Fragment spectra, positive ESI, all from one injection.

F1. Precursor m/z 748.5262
m/z 184.0730 I 999 C5H15NO4P+; m/z 746.5716 I 258; m/z 748.5240 I 234 precursor; m/z 361.2742 I 213 C23H37O3+; m/z 390.2741 I 144 C20H41NO4P+; m/z 603.5352 I 144 C39H71O4+; m/z 359.2649 I 140; m/z 746.5072 I 121; m/z 164.0089 I 109; m/z 604.5487 I 108 C42H70NO+; m/z 360.2555 I 100 C22H34NO3+; m/z 605.5482 I 95 C39H73O4+; m/z 185.0780 I 86; m/z 745.5486 I 85; m/z 607.4982 I 65; m/z 362.2765 I 63; m/z 143.0841 I 60 C11H11+; m/z 482.2623 I 55 C25H41NO6P+; m/z 392.3054 I 53; m/z 391.2775 I 52; m/z 171.1076 I 49; m/z 608.5109 I 49; m/z 97.1048 I 48; m/z 364.2637 I 48 C25H34NO+; m/z 606.5474 I 44 C38H72NO4+; m/z 607.5532 I 42; m/z 109.1041 I 40; m/z 131.0828 I 40
Best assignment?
The ion is C43H75NO7P+. Class: Glycerophospholipids. Eluted at 11.2 min.

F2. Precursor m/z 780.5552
m/z 184.0731 I 999 C5H15NO4P+; m/z 780.5529 I 281 precursor; m/z 185.0767 I 61; m/z 778.5730 I 47; m/z 386.2776 I 29; m/z 124.9997 I 28; m/z 777.5723 I 28; m/z 146.9831 I 23
Identity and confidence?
C44H79NO8P+; most likely C44H78NO8P as [M+H]+. No structure assigned. Class: Glycerophospholipids. Eluted at 11.2 min.

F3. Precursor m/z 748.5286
m/z 184.0715 I 999 C5H15NO4P+; m/z 748.5287 I 340 precursor; m/z 359.2548 I 260 C23H35O3+; m/z 746.5895 I 232; m/z 361.2675 I 165; m/z 604.5327 I 161; m/z 605.5420 I 126; m/z 745.5484 I 116; m/z 607.5186 I 103 C38H72O3P+; m/z 603.5276 I 94; m/z 390.2823 I 94; m/z 392.2921 I 87; m/z 388.2712 I 68; m/z 609.5166 I 63; m/z 744.5733 I 63; m/z 606.5460 I 61; m/z 745.5969 I 60; m/z 124.9997 I 59 C2H6O4P+; m/z 330.2784 I 57 C22H36NO+; m/z 746.5002 I 54; m/z 95.0862 I 52 C7H11+; m/z 83.0843 I 48 C6H11+; m/z 707.5129 I 45; m/z 611.5363 I 42 C41H71O3+; m/z 93.0689 I 41 C7H9+; m/z 175.1398 I 41; m/z 157.1013 I 38; m/z 745.4813 I 38
Annotation?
The ion is C43H75NO7P+. Class: Glycerophospholipids. Eluted at 11.2 min.

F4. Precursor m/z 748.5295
m/z 184.0734 I 999 C5H15NO4P+; m/z 748.5255 I 443 precursor; m/z 359.2568 I 310 C23H35O3+; m/z 746.5912 I 230; m/z 604.5361 I 167; m/z 361.2758 I 163; m/z 603.5284 I 153; m/z 390.2829 I 116; m/z 605.5551 I 106; m/z 607.5034 I 86; m/z 185.0744 I 73; m/z 745.5824 I 66; m/z 577.5202 I 62 C37H69O4+; m/z 145.1005 I 61 C11H13+; m/z 608.5134 I 60 C37H71NO3P+; m/z 133.1025 I 59; m/z 164.0096 I 58 C4H7NO4P+; m/z 392.2916 I 45; m/z 607.5566 I 45; m/z 744.5898 I 43; m/z 161.1320 I 42 C12H17+; m/z 606.5458 I 41 C38H72NO4+; m/z 119.0855 I 41 C9H11+; m/z 388.2570 I 39; m/z 117.0682 I 38; m/z 163.1471 I 38; m/z 604.4777 I 38; m/z 611.5245 I 38
Best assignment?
The ion is C43H75NO7P+. Class: Glycerophospholipids. Eluted at 11.2 min.

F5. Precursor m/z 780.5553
m/z 184.0725 I 999 C5H15NO4P+; m/z 780.5538 I 404 precursor; m/z 778.5771 I 76; m/z 185.0759 I 53; m/z 124.9986 I 33; m/z 777.5565 I 30; m/z 776.5589 I 22; m/z 385.2741 I 22
Best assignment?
Level 3: PC 36:5 | C44H78NO8P | [M+H]+. Eluted at 11.2 min.

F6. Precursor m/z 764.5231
m/z 184.0723 I 999 C5H15NO4P+; m/z 623.5050 I 556 C41H67O4+; m/z 764.5247 I 287 precursor; m/z 627.5361 I 231 C41H71O4+; m/z 762.6045 I 155; m/z 624.5018 I 154; m/z 628.5400 I 119; m/z 625.5137 I 96; m/z 577.5204 I 91; m/z 185.0759 I 60; m/z 760.5817 I 60; m/z 761.5914 I 58; m/z 762.5519 I 49; m/z 157.1033 I 42; m/z 124.9970 I 40; m/z 95.0860 I 39; m/z 341.2966 I 35; m/z 629.5814 I 35; m/z 579.5379 I 34; m/z 129.0708 I 32; m/z 86.0928 I 31; m/z 313.2698 I 31; m/z 117.0720 I 28; m/z 133.1010 I 28; m/z 339.2856 I 27; m/z 629.5427 I 27; m/z 239.2296 I 25; m/z 354.2791 I 24
Identity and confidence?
The ion is C43H75NO8P+. Class: Glycerophospholipids. Eluted at 11.2 min.

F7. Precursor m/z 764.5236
m/z 184.0726 I 999 C5H15NO4P+; m/z 623.5050 I 564 C41H67O4+; m/z 764.5175 I 265 precursor; m/z 624.5073 I 201; m/z 762.5997 I 153; m/z 627.5291 I 140; m/z 341.3056 I 137 C21H41O3+; m/z 185.0776 I 115; m/z 625.5051 I 96; m/z 577.5186 I 86 C37H69O4+; m/z 628.5396 I 81; m/z 124.9998 I 70 C2H6O4P+; m/z 86.0982 I 48; m/z 762.5087 I 46; m/z 579.5275 I 39; m/z 203.1797 I 38; m/z 184.0365 I 36; m/z 626.5125 I 31; m/z 387.2861 I 30; m/z 578.5137 I 29; m/z 761.5952 I 27; m/z 164.0086 I 25; m/z 339.2810 I 24; m/z 601.5720 I 24; m/z 585.4972 I 22; m/z 705.5043 I 22; m/z 623.4335 I 20
Which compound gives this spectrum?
The ion is C43H75NO8P+. Class: Glycerophospholipids. Eluted at 11.2 min.

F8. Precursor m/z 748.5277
m/z 184.0737 I 999 C5H15NO4P+; m/z 748.5308 I 292 precursor; m/z 603.5340 I 235 C39H71O4+; m/z 359.2537 I 218; m/z 604.5375 I 217; m/z 746.5727 I 210; m/z 605.5521 I 202; m/z 361.2733 I 165 C23H37O3+; m/z 390.2707 I 116; m/z 607.5076 I 114 C41H67O3+; m/z 745.5896 I 98; m/z 360.2603 I 85; m/z 185.0760 I 81; m/z 577.5298 I 80 C41H69O+; m/z 745.5441 I 71; m/z 287.2376 I 62 C20H31O+; m/z 107.0860 I 61 C8H11+; m/z 611.5335 I 60; m/z 119.0845 I 56 C9H11+; m/z 604.4808 I 52; m/z 191.1824 I 50; m/z 362.2722 I 47; m/z 164.0070 I 44; m/z 161.1380 I 43; m/z 203.1806 I 43 C15H23+; m/z 145.1017 I 42 C11H13+; m/z 392.2910 I 41; m/z 708.5151 I 41
What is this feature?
The ion is C43H75NO7P+. Class: Glycerophospholipids. Eluted at 11.2 min.

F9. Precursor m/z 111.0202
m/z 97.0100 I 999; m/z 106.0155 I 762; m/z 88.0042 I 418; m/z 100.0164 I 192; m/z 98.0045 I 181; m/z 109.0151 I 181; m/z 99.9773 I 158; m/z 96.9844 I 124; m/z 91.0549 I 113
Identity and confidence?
No annotation. Eluted at 11.3 min.

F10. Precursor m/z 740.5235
m/z 599.5013 I 999 C39H67O4+; m/z 740.5239 I 739 precursor; m/z 600.5073 I 374; m/z 603.5333 I 236 C39H71O4+; m/z 184.0713 I 209; m/z 313.2726 I 200 C19H37O3+; m/z 239.2376 I 70 C16H31O+; m/z 738.5361 I 63; m/z 602.5109 I 52; m/z 203.1796 I 50 C15H23+; m/z 145.0972 I 41; m/z 123.1167 I 37; m/z 604.5409 I 37; m/z 361.2754 I 37; m/z 362.2798 I 33; m/z 330.2719 I 31; m/z 367.2893 I 31; m/z 311.2622 I 30; m/z 378.2838 I 26; m/z 737.5733 I 26; m/z 155.1486 I 25; m/z 601.5151 I 25; m/z 639.8098 I 25; m/z 177.0179 I 24; m/z 133.1019 I 24; m/z 147.0777 I 24; m/z 395.0366 I 23; m/z 599.5668 I 23
Identity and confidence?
The ion is C41H75NO8P+. Class: Glycerophospholipids. Eluted at 11.4 min.

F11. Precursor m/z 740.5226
m/z 599.5024 I 999 C39H67O4+; m/z 740.5212 I 810 precursor; m/z 600.5078 I 431; m/z 184.0723 I 367 C5H15NO4P+; m/z 313.2725 I 168 C19H37O3+; m/z 603.5333 I 120 C39H71O4+; m/z 601.5078 I 72; m/z 239.2345 I 61 C16H31O+; m/z 314.2771 I 57; m/z 604.5370 I 48; m/z 330.2775 I 46 C22H36NO+; m/z 361.2781 I 41; m/z 738.5079 I 39; m/z 95.0839 I 39; m/z 283.2880 I 31; m/z 186.0816 I 30; m/z 367.2957 I 30; m/z 737.5327 I 30; m/z 149.0916 I 29; m/z 367.2770 I 29; m/z 123.0851 I 26; m/z 133.1004 I 26; m/z 149.1309 I 26; m/z 282.2753 I 26; m/z 600.3946 I 26; m/z 97.0634 I 26; m/z 203.1733 I 25; m/z 362.2708 I 24
Best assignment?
The ion is C41H75NO8P+. Class: Glycerophospholipids. Eluted at 11.5 min.

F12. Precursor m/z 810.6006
m/z 184.0732 I 999; m/z 810.6006 I 244 precursor; m/z 627.5345 I 125; m/z 207.9960 I 86 C3H8NNaO6P+; m/z 629.5466 I 55; m/z 185.0746 I 55; m/z 807.5791 I 39; m/z 124.9978 I 37; m/z 628.5322 I 35; m/z 808.5775 I 29; m/z 806.5740 I 27; m/z 146.9836 I 27; m/z 341.2986 I 21; m/z 605.5470 I 21
What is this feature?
The ion is C44H86NNaO8P+. Class: Glycerophospholipids. Eluted at 11.5 min.

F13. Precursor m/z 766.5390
m/z 184.0727 I 999 C5H15NO4P+; m/z 625.5196 I 626 C41H69O4+; m/z 766.5382 I 447 precursor; m/z 627.5376 I 330 C41H71O4+; m/z 764.5234 I 307; m/z 623.4984 I 252; m/z 339.2903 I 236 C21H39O3+; m/z 626.5167 I 200; m/z 624.5079 I 197 C37H71NO4P+; m/z 629.5405 I 151; m/z 164.0071 I 124; m/z 628.5361 I 123; m/z 763.6089 I 115; m/z 727.4666 I 109; m/z 762.6046 I 104; m/z 121.1003 I 102 C9H13+; m/z 185.0764 I 86; m/z 120.9670 I 79 C2H2O4P+; m/z 578.5175 I 79; m/z 763.5059 I 77; m/z 194.9988 I 73; m/z 184.0480 I 69; m/z 764.6102 I 66; m/z 762.5073 I 60; m/z 720.4672 I 57; m/z 341.3034 I 54 C21H41O3+; m/z 629.4888 I 54 C36H70O6P+; m/z 279.2504 I 48
Best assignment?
The ion is C43H77NO8P+. Class: Glycerophospholipids. Eluted at 11.6 min.

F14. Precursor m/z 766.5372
m/z 184.0725 I 999 C5H15NO4P+; m/z 766.5352 I 843 precursor; m/z 625.5174 I 792 C41H69O4+; m/z 626.5231 I 436 C37H73NO4P+; m/z 764.5141 I 388; m/z 627.5308 I 372 C41H71O4+; m/z 623.4993 I 278; m/z 624.5110 I 248 C37H71NO4P+; m/z 763.5192 I 222; m/z 763.6035 I 200; m/z 339.2916 I 142; m/z 629.5483 I 141 C41H73O4+; m/z 628.5378 I 135; m/z 762.5942 I 100; m/z 727.4640 I 93; m/z 119.0853 I 91 C9H11+; m/z 185.0771 I 91; m/z 629.4817 I 90; m/z 342.3066 I 85; m/z 341.3107 I 83; m/z 95.0857 I 76 C7H11+; m/z 763.0135 I 75; m/z 121.0991 I 74; m/z 361.2731 I 64 C23H37O3+; m/z 101.0734 I 60; m/z 135.1170 I 59 C10H15+; m/z 628.4714 I 54; m/z 764.8443 I 53
Annotation?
The ion is C43H77NO8P+. Class: Glycerophospholipids. Eluted at 11.6 min.

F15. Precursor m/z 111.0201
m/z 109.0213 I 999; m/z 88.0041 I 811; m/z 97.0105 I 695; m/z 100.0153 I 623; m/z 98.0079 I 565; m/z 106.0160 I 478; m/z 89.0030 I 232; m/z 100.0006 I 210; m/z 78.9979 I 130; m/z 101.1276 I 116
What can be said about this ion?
Unknown. Eluted at 11.7 min.

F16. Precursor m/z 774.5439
m/z 774.5446 I 999 precursor; m/z 385.2703 I 659; m/z 184.0725 I 445 C5H15NO4P+; m/z 633.5223 I 253 C43H69O3+; m/z 390.2756 I 248; m/z 771.5062 I 189; m/z 772.5820 I 147; m/z 630.5537 I 134; m/z 386.2756 I 132; m/z 772.5234 I 120; m/z 195.0050 I 118 C5H8O6P+; m/z 770.5140 I 113; m/z 629.5521 I 101; m/z 634.5116 I 100; m/z 771.6739 I 100; m/z 770.5872 I 94; m/z 387.2871 I 88 C25H39O3+; m/z 731.4954 I 75 C43H72O7P+; m/z 508.2808 I 73 C27H43NO6P+; m/z 185.0764 I 67; m/z 392.2946 I 62; m/z 635.5295 I 60; m/z 771.6170 I 55; m/z 633.5873 I 52; m/z 97.0597 I 51; m/z 509.2882 I 51; m/z 143.0844 I 49 C11H11+; m/z 292.2970 I 46 C20H38N+
What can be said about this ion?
The ion is C45H77NO7P+. Class: Glycerophospholipids. Eluted at 11.7 min.

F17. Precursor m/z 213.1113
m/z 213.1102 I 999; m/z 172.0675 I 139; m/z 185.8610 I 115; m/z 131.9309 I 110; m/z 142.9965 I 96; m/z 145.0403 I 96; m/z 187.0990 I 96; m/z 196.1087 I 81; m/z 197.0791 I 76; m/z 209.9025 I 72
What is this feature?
Unassigned. Eluted at 11.7 min.

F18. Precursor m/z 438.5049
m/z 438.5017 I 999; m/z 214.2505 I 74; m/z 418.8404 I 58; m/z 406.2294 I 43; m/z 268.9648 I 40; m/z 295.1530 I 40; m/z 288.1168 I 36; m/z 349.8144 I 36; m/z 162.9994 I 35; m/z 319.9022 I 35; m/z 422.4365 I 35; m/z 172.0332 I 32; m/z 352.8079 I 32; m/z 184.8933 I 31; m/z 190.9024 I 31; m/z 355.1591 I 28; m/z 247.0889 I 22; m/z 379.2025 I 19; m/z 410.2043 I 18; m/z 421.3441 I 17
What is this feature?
No confident match or formula. Eluted at 11.8 min.

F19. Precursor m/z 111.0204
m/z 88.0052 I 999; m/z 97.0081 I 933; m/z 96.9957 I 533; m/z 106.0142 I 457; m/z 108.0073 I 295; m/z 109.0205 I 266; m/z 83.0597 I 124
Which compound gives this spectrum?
Not annotated. Eluted at 11.9 min.

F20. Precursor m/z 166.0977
m/z 166.0961 I 999 precursor; m/z 124.0867 I 589 C6H10N3+; m/z 122.0714 I 94 C6H8N3+; m/z 126.1014 I 91; m/z 148.0856 I 80 C8H10N3+; m/z 124.0339 I 72; m/z 107.0600 I 58 C6H7N2+; m/z 149.0654 I 58; m/z 151.0674 I 58
What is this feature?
C8H12N3O+; most likely C8H11N3O as [M+H]+. No structure assigned. Eluted at 12.0 min.

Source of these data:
Instrument: maXis
Run type: pooled QC
Project: CalTech murine model autism study
